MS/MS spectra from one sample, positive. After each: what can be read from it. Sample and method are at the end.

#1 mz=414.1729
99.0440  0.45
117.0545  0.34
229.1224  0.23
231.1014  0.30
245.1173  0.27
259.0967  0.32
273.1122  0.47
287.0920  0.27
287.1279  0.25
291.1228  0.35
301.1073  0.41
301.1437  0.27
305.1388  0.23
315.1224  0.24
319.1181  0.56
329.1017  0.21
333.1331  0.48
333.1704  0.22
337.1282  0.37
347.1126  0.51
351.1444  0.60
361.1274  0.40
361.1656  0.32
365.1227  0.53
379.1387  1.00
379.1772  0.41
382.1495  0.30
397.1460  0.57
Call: Composition C19H28NO9+; not identified further. Retention 3.8 min.
Annotated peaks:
- 99.0440 C5H7O2+
- 117.0545 C5H9O3+
- 229.1224 C15H17O2+
- 231.1014 C14H15O3+
- 245.1173 C15H17O3+
- 273.1122 C16H17O4+
- 287.0920 C16H15O5+
- 287.1279 C17H19O4+
- 291.1228 C16H19O5+
- 301.1073 C17H17O5+
- 301.1437 C18H21O4+
- 305.1388 C17H21O5+
- 315.1224 C18H19O5+ (loss of CH9NO4)
- 319.1181 C17H19O6+ (loss of C2H9NO3)
- 329.1017 C18H17O6+ (loss of CH11NO3)
- 333.1331 C18H21O6+ (loss of CH7NO3)
- 337.1282 C17H21O7+ (loss of C2H7NO2)
- 347.1126 C18H19O7+ (loss of CH9NO2)
- 351.1444 C18H23O7+ (loss of CH5NO2)
- 361.1274 C19H21O7+ (loss of 2 H2O + NH3)
- 365.1227 C18H21O8+ (loss of CH7NO)
- 379.1387 C19H23O8+ (loss of H2O + NH3)
- 382.1495 C18H24NO8+ (loss of CH4O)

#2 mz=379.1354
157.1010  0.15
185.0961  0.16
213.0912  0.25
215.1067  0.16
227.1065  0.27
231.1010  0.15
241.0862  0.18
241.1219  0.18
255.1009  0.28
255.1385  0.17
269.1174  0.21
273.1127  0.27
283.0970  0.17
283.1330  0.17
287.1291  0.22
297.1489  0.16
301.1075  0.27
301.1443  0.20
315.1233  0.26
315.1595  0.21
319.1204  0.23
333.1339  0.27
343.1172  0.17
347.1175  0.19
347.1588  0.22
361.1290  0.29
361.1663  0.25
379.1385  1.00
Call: Unknown. Retention 3.8 min.

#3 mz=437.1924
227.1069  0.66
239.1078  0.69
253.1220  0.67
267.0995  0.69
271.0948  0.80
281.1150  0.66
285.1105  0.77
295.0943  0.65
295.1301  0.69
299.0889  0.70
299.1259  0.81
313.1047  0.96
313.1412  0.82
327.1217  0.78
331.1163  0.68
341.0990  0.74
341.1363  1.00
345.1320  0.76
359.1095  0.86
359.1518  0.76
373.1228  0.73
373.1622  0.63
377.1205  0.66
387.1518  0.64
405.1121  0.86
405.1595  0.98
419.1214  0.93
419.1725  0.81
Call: Not annotated. Retention 3.8 min.

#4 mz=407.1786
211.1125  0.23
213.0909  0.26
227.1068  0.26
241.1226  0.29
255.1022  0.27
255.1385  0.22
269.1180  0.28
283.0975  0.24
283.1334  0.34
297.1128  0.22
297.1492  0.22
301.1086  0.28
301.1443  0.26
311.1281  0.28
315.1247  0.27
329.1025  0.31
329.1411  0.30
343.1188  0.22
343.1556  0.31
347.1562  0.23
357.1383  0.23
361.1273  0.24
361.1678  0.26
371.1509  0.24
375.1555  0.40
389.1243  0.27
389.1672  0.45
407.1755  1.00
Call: No annotation. Retention 3.7 min.

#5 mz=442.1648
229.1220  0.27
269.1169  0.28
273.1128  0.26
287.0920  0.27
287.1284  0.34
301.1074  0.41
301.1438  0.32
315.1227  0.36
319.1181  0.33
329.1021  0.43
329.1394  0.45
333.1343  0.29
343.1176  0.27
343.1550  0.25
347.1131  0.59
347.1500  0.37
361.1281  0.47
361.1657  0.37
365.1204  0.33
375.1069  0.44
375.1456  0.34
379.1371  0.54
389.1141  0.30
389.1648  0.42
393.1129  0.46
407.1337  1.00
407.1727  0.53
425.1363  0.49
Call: No annotation. Retention 3.7 min.

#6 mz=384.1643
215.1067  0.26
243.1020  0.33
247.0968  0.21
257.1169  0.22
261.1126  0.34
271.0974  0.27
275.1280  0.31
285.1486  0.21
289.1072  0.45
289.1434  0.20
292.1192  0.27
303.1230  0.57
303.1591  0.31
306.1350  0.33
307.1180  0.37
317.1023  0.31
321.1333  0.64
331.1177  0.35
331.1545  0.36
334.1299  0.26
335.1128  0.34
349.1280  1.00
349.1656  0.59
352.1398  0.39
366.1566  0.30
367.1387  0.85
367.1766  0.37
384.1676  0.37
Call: Composition C18H26NO8+; not identified further. Retention 3.8 min.
Annotated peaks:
- 215.1067 C14H15O2+
- 243.1020 C15H15O3+
- 247.0968 C14H15O4+
- 257.1169 C16H17O3+
- 261.1126 C15H17O4+
- 271.0974 C16H15O4+
- 275.1280 C16H19O4+
- 289.1072 C16H17O5+ (loss of C2H9NO3)
- 289.1434 C17H21O4+ (loss of CH5NO4)
- 292.1192 C15H18NO5+ (loss of C3H8O3)
- 303.1230 C17H19O5+ (loss of CH7NO3)
- 306.1350 C16H20NO5+ (loss of C2H6O3)
- 307.1180 C16H19O6+ (loss of C2H7NO2)
- 317.1023 C17H17O6+ (loss of CH9NO2)
- 321.1333 C17H21O6+ (loss of CH5NO2)
- 331.1177 C18H19O6+ (loss of 2 H2O + NH3)
- 334.1299 C17H20NO6+ (loss of CH6O2)
- 335.1128 C17H19O7+ (loss of CH7NO)
- 349.1280 C18H21O7+ (loss of H2O + NH3)
- 352.1398 C17H22NO7+ (loss of CH4O)
- 366.1566 C18H24NO7+ (loss of H2O)
- 367.1387 C18H23O8+ (loss of NH3)
- 384.1676 C18H26NO8+ (precursor)

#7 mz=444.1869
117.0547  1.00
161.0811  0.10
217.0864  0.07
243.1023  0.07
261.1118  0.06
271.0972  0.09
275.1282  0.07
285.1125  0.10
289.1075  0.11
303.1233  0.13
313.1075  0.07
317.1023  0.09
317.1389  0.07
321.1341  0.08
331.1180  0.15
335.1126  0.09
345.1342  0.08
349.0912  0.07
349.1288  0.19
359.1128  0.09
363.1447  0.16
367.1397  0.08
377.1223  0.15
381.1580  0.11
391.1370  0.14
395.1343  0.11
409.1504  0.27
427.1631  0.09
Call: Ion C20H30NO10+, likely [M+NH4]+ of C20H26O10; structure open. Retention 3.7 min.
Annotated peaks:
- 117.0547 C5H9O3+
- 161.0811 C7H13O4+
- 217.0864 C13H13O3+
- 243.1023 C15H15O3+
- 261.1118 C15H17O4+
- 275.1282 C16H19O4+
- 285.1125 C17H17O4+
- 303.1233 C17H19O5+
- 313.1075 C18H17O5+
- 317.1023 C17H17O6+
- 317.1389 C18H21O5+
- 321.1341 C17H21O6+
- 331.1180 C18H19O6+
- 335.1126 C17H19O7+
- 345.1342 C19H21O6+ (loss of CH9NO4)
- 349.0912 C17H17O8+ (loss of C3H13NO2)
- 349.1288 C18H21O7+ (loss of C2H9NO3)
- 359.1128 C19H19O7+ (loss of CH11NO3)
- 363.1447 C19H23O7+ (loss of CH7NO3)
- 367.1397 C18H23O8+ (loss of C2H7NO2)
- 377.1223 C19H21O8+ (loss of CH9NO2)
- 395.1343 C19H23O9+ (loss of CH7NO)
- 409.1504 C20H25O9+ (loss of H2O + NH3)

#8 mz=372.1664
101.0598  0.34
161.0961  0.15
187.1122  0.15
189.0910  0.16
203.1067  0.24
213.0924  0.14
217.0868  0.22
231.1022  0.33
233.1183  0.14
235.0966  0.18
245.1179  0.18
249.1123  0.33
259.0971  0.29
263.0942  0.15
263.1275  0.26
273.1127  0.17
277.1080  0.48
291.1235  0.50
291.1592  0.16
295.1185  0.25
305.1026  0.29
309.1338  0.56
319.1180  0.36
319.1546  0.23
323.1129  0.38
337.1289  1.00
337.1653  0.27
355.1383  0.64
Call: Ion C17H26NO8+, likely [M+NH4]+ of C17H22O8; structure open. Retention 3.7 min.
Annotated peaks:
- 101.0598 C5H9O2+
- 161.0961 C11H13O+
- 187.1122 C13H15O+
- 189.0910 C12H13O2+
- 203.1067 C13H15O2+
- 231.1022 C14H15O3+
- 233.1183 C14H17O3+
- 235.0966 C13H15O4+
- 245.1179 C15H17O3+
- 249.1123 C14H17O4+
- 259.0971 C15H15O4+
- 263.1275 C15H19O4+
- 273.1127 C16H17O4+ (loss of CH9NO4)
- 277.1080 C15H17O5+ (loss of C2H9NO3)
- 291.1235 C16H19O5+ (loss of CH7NO3)
- 295.1185 C15H19O6+ (loss of C2H7NO2)
- 305.1026 C16H17O6+ (loss of CH9NO2)
- 309.1338 C16H21O6+ (loss of CH5NO2)
- 319.1180 C17H19O6+ (loss of 2 H2O + NH3)
- 323.1129 C16H19O7+ (loss of CH7NO)
- 337.1289 C17H21O7+ (loss of H2O + NH3)
- 355.1383 C17H23O8+ (loss of NH3)

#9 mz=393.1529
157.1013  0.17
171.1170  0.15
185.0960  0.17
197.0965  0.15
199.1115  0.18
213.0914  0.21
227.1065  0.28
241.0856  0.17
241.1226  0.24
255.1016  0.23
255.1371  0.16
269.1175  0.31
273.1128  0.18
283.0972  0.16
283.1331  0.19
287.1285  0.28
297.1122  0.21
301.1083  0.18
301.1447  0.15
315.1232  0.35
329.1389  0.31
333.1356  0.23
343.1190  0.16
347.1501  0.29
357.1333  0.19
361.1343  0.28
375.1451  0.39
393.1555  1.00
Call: Ion C20H25O8+, likely [M+H]+ of C20H24O8; structure open. Retention 3.8 min.
Annotated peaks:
- 157.1013 C12H13+
- 171.1170 C13H15+
- 185.0960 C13H13O+
- 197.0965 C14H13O+
- 199.1115 C14H15O+
- 213.0914 C14H13O2+
- 227.1065 C15H15O2+
- 241.0856 C15H13O3+
- 241.1226 C16H17O2+
- 255.1016 C16H15O3+
- 255.1371 C17H19O2+
- 269.1175 C17H17O3+
- 273.1128 C16H17O4+
- 283.0972 C17H15O4+
- 283.1331 C18H19O3+
- 287.1285 C17H19O4+
- 297.1122 C18H17O4+ (loss of C2H8O4)
- 301.1083 C17H17O5+ (loss of C3H8O3)
- 301.1447 C18H21O4+ (loss of C2H4O4)
- 315.1232 C18H19O5+ (loss of C2H6O3)
- 329.1389 C19H21O5+ (loss of CH2O2 + H2O)
- 343.1190 C19H19O6+ (loss of CH6O2)
- 347.1501 C19H23O6+ (loss of CH2O2)
- 357.1333 C20H21O6+ (loss of 2 H2O)
- 375.1451 C20H23O7+ (loss of H2O)
- 393.1555 C20H25O8+ (precursor)

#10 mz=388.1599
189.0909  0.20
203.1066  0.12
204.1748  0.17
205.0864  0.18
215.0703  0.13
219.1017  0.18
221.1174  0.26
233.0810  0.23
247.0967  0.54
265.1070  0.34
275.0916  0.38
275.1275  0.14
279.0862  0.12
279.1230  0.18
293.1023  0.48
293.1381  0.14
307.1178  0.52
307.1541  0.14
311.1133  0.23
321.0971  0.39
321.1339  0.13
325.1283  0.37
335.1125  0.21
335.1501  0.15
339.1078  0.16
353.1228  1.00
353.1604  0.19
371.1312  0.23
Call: Ion C17H26NO9+, likely [M+NH4]+ of C17H22O9; structure open. Class: Prenol lipids. Retention 3.7 min.
Annotated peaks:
- 189.0909 C12H13O2+
- 203.1066 C13H15O2+
- 204.1748 C14H22N+
- 205.0864 C12H13O3+
- 219.1017 C13H15O3+
- 221.1174 C13H17O3+
- 247.0967 C14H15O4+
- 265.1070 C14H17O5+
- 275.0916 C15H15O5+
- 275.1275 C16H19O4+
- 279.0862 C14H15O6+
- 279.1230 C15H19O5+
- 293.1023 C15H17O6+ (loss of C2H9NO3)
- 293.1381 C16H21O5+ (loss of CH5NO4)
- 307.1178 C16H19O6+ (loss of CH7NO3)
- 311.1133 C15H19O7+ (loss of C2H7NO2)
- 321.0971 C16H17O7+ (loss of CH9NO2)
- 325.1283 C16H21O7+ (loss of CH5NO2)
- 335.1125 C17H19O7+ (loss of 2 H2O + NH3)
- 339.1078 C16H19O8+ (loss of CH7NO)
- 353.1228 C17H21O8+ (loss of H2O + NH3)

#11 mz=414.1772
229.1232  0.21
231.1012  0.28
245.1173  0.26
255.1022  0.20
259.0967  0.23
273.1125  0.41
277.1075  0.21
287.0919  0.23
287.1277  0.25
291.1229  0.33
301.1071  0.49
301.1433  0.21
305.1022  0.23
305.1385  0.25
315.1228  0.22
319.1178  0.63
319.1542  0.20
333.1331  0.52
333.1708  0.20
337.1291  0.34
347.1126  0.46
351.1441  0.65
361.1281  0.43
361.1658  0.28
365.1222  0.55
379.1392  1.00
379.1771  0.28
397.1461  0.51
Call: Ion C19H28NO9+, likely [M+NH4]+ of C19H24O9; structure open. Retention 3.8 min.
Annotated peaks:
- 229.1232 C15H17O2+
- 231.1012 C14H15O3+
- 245.1173 C15H17O3+
- 255.1022 C16H15O3+
- 273.1125 C16H17O4+
- 277.1075 C15H17O5+
- 287.0919 C16H15O5+
- 287.1277 C17H19O4+
- 291.1229 C16H19O5+
- 301.1071 C17H17O5+
- 301.1433 C18H21O4+
- 305.1022 C16H17O6+
- 305.1385 C17H21O5+
- 315.1228 C18H19O5+ (loss of CH9NO4)
- 319.1178 C17H19O6+ (loss of C2H9NO3)
- 319.1542 C18H23O5+ (loss of CH5NO4)
- 333.1331 C18H21O6+ (loss of CH7NO3)
- 337.1291 C17H21O7+ (loss of C2H7NO2)
- 347.1126 C18H19O7+ (loss of CH9NO2)
- 351.1441 C18H23O7+ (loss of CH5NO2)
- 361.1281 C19H21O7+ (loss of 2 H2O + NH3)
- 365.1222 C18H21O8+ (loss of CH7NO)
- 379.1392 C19H23O8+ (loss of H2O + NH3)

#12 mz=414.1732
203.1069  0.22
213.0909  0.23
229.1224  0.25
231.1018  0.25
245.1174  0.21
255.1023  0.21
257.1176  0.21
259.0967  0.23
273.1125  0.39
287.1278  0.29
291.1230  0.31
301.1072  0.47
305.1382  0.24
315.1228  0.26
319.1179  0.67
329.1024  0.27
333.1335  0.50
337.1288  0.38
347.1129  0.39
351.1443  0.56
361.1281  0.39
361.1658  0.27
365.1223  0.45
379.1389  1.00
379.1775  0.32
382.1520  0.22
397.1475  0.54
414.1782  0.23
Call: Ion C19H28NO9+, likely [M+NH4]+ of C19H24O9; structure open. Retention 3.7 min.
Annotated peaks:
- 203.1069 C13H15O2+
- 213.0909 C14H13O2+
- 229.1224 C15H17O2+
- 231.1018 C14H15O3+
- 245.1174 C15H17O3+
- 255.1023 C16H15O3+
- 257.1176 C16H17O3+
- 273.1125 C16H17O4+
- 287.1278 C17H19O4+
- 291.1230 C16H19O5+
- 301.1072 C17H17O5+
- 305.1382 C17H21O5+
- 315.1228 C18H19O5+ (loss of CH9NO4)
- 319.1179 C17H19O6+ (loss of C2H9NO3)
- 329.1024 C18H17O6+ (loss of CH11NO3)
- 333.1335 C18H21O6+ (loss of CH7NO3)
- 337.1288 C17H21O7+ (loss of C2H7NO2)
- 347.1129 C18H19O7+ (loss of CH9NO2)
- 351.1443 C18H23O7+ (loss of CH5NO2)
- 361.1281 C19H21O7+ (loss of 2 H2O + NH3)
- 365.1223 C18H21O8+ (loss of CH7NO)
- 379.1389 C19H23O8+ (loss of H2O + NH3)
- 414.1782 C19H28NO9+ (precursor)

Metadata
Source given for the study: environmental samples
Instrument: Q Exactive
Sample: setting: Station M; extract: solid phase extraction (PPL), methanol; method: C18 reverse phase, Q Exactive, positive ESI; material: dissolved organic matter from seawater (PPL extract)
Data set: Lab ETNP 2017 and 2018
